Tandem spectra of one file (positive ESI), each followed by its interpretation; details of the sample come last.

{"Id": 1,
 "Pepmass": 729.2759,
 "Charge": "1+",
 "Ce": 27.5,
 "peaks": [[351.123,0.60,"C21H19O5+"],[339.123,0.63,"C20H19O5+"],[319.097,0.23,"C20H15O4+"],[307.096,0.21,"C19H15O4+"],[191.071,0.18,"C11H11O3+"],[187.076,0.18,"C12H11O2+"],[175.076,0.37,"C11H11O2+"],[167.071,1.00,"C9H11O3+"],[153.055,0.35,"C8H9O3+"],[137.060,0.14,"C8H9O2+"]]}
Ion formula C37H45O15+; adduct and structure open.

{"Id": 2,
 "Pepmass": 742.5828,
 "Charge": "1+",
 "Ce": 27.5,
 "peaks": [[562.521,0.13,"C36H68NO3+"],[544.510,0.26,"C36H66NO2+"],[262.253,1.00,"C18H32N+"],[95.086,0.10,"C7H11+"],[94.066,0.19,"C6H8N+"],[93.070,0.11,"C7H9+"],[91.055,0.09,"C7H7+"],[81.071,0.11,"C6H9+"],[79.055,0.10,"C6H7+"],[67.055,0.13,"C5H7+"]]}
C42H80NO9+; most likely C42H79NO9 as [M+H]+. No structure assigned. Likely class: Sphingolipids.

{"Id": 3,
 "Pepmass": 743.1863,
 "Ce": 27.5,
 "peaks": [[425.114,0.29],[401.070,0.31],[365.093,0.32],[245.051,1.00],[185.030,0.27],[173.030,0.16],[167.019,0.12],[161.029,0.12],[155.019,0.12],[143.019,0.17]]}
Unassigned.

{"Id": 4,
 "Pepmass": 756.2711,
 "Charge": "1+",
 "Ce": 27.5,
 "peaks": [[247.081,0.05,"C10H15O7+"],[187.060,0.06,"C8H11O5+"],[169.050,0.02],[127.039,0.08,"C6H7O3+"],[109.029,0.12,"C6H5O2+"],[107.050,1.00,"C7H7O+"],[97.029,0.05,"C5H5O2+"],[85.029,0.07,"C4H5O2+"],[81.034,0.03],[69.034,0.04]]}
C34H46NO18+; most likely C34H42O18 as [M+NH4]+. No structure assigned. Likely class: Organooxygen compounds.

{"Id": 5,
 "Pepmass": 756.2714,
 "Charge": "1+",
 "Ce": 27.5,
 "peaks": [[247.082,0.05,"C10H15O7+"],[187.060,0.05,"C8H11O5+"],[169.050,0.02],[127.039,0.07,"C6H7O3+"],[109.029,0.11,"C6H5O2+"],[107.050,1.00,"C7H7O+"],[97.029,0.05,"C5H5O2+"],[85.029,0.05,"C4H5O2+"],[81.034,0.04],[69.034,0.03]]}
C34H46NO18+; most likely C34H42O18 as [M+NH4]+. No structure assigned.

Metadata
Species named by the depositors: Arundina graminifolia
Instrument: Q Exactive
Study: Reference metabolome of Arundina graminifolia, several tissues, redundant spectra removed
